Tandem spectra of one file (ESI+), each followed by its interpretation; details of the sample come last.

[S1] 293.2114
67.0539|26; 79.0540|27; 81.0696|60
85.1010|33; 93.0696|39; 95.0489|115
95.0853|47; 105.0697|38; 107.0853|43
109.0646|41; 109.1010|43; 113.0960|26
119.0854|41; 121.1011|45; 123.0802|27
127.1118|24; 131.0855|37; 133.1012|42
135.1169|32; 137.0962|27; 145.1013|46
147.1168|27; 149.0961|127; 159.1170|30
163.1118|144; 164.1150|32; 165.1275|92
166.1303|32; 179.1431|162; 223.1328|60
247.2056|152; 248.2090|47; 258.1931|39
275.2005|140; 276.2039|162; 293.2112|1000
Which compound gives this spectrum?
The ion is C18H29O3+. (p = 1.00). tR 7.5 min.

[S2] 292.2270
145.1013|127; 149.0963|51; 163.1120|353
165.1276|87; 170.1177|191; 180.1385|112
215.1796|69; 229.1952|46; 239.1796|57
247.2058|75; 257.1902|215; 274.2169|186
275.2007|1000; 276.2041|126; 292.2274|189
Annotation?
Fragment formulas: 275.2007 C18H27O2+, 163.1120 C11H15O+. The ion is C18H30NO2+. (p = 1.00). tR 7.5 min.

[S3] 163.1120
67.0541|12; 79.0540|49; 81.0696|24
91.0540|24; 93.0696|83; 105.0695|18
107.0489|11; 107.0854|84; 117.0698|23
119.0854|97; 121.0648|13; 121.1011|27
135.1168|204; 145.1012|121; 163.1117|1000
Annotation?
Main product ions: 145.1012 C11H13+, 135.1168 C10H15+, 119.0854 C9H11+. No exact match. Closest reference: 3-(2-methylpropyl)-3a,4,5,6-tetrahydro-2-benzofuran-1(3h)-one, CC(C)CC1OC(=O)C2=CCCCC21 ([M+H-H2O]+ 177.1274), shifted by -14.0157 (-CH2). 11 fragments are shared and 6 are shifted. That gives C11H15O+. The scaffold is a hypothesis. Co-elutes with S2, which gives this ion as a fragment: possibly formed in the source. tR 7.5 min.

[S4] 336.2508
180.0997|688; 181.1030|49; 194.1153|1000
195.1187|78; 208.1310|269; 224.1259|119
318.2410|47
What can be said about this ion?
The ion is C18H35NNaO3+. This ion alone may not settle the call. (p = 0.96). tR 7.5 min.

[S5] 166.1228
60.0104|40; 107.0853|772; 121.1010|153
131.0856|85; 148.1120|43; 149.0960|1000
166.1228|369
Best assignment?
Assigned ions: 149.0960 C10H13O+, 131.0856 C10H11+, 121.1010 C9H13+, 107.0853 C8H11+. The ion is C10H16NO+. Likely class: Tropane alkaloids. (p = 1.00). tR 7.6 min.

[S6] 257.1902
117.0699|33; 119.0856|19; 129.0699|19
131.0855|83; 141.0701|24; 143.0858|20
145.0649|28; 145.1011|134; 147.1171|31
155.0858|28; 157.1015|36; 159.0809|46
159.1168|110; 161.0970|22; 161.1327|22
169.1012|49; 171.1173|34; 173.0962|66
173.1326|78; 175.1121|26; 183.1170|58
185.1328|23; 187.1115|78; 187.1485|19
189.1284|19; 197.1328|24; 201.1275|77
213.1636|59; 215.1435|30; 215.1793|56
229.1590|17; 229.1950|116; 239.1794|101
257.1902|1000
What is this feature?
The ion is C18H25O+. (p = 1.00). tR 7.6 min.

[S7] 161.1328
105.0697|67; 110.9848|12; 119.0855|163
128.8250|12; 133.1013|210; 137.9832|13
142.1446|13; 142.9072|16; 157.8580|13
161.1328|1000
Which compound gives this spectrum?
Assigned ions: 133.1013 C10H13+, 119.0855 C9H11+, 105.0697 C8H9+. The ion is C12H17+. (p = 1.00). tR 7.8 min.
Candidates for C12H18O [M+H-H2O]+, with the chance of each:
- 1-ethenyl-2-methyl-5-prop-1-en-2-ylcyclohex-2-en-1-ol, C=CC1(O)CC(C(=C)C)CC=C1C, p=26%
- CC1(C)C2CC=C(C3(O)CC3)C1C2, p=18%
- 3-(6,6-dimethyl-2-bicyclo[3.1.1]hept-2-enyl)prop-2-en-1-ol, CC1(C)C2CC=C(C=CCO)C1C2, p=7%
- 2-ethenyl-6-ethylidenebicyclo[2.2.2]octan-2-ol, C=CC1(O)CC2CCC1C(=CC)C2, p=7%
- none of these, p=42%

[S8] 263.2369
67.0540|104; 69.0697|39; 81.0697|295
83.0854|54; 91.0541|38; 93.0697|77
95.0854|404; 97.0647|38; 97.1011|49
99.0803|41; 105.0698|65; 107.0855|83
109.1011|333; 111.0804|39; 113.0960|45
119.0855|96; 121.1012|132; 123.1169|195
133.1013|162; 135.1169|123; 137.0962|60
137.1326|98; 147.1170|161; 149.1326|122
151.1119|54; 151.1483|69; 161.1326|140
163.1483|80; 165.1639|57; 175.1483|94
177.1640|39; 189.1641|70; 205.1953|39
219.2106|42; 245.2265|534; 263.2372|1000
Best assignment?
Peaks explained: 245.2265 C18H29+, 95.0854 C7H11+. The ion is C18H31O+. Likely class: Fatty Acyls. (p = 1.00). tR 7.8 min.

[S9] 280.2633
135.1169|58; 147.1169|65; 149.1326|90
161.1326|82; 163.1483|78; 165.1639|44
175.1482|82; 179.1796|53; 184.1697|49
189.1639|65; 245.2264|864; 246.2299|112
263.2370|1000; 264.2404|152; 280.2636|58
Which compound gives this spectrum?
Assigned ions: 263.2370 C18H31O+, 245.2264 C18H29+. The ion is C18H34NO+. (p = 1.00). tR 7.8 min.

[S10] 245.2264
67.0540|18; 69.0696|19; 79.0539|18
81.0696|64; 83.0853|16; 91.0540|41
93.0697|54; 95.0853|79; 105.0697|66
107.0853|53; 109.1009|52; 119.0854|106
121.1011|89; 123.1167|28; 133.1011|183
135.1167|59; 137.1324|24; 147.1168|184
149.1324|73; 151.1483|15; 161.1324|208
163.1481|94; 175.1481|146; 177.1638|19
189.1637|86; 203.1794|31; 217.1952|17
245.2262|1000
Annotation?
Fragment formulas: 175.1481 C13H19+, 163.1481 C12H19+, 161.1324 C12H17+, 147.1168 C11H15+, 133.1011 C10H13+, 119.0854 C9H11+. The ion is C18H29+. (p = 1.00). tR 7.9 min.

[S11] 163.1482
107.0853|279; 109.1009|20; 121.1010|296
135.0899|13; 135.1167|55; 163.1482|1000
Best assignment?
The ion is C12H19+. (p = 0.99). tR 7.9 min.

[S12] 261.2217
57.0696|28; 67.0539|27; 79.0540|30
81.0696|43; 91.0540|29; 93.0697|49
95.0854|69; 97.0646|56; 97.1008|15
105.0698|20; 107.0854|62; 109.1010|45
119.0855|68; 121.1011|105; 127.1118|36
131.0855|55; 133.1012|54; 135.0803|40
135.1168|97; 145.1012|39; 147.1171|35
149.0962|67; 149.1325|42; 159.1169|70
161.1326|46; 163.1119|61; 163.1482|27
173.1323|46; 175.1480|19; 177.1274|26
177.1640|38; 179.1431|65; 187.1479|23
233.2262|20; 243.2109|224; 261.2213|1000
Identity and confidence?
Assigned ions: 243.2109 C18H27+, 159.1169 C12H15+, 135.1168 C10H15+, 121.1011 C9H13+, 119.0855 C9H11+, 95.0854 C7H11+. The ion is C18H29O+. Likely class: Fatty Acyls. (p = 1.00). tR 8.0 min.

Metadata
Source: Cyanobacteria
Instrument: LTQ Orbitrap Elite
Preparation in this study: LTQ Orbitrap Elite, high-resolution Orbitrap readout; targeted and DDA MS2 and MS3 with HCD and CID fragmentation.
Run details: method: DDA MS3; material: toronamide; run type: standard
Dataset: Toronamide high-resolution MS2 and MS3
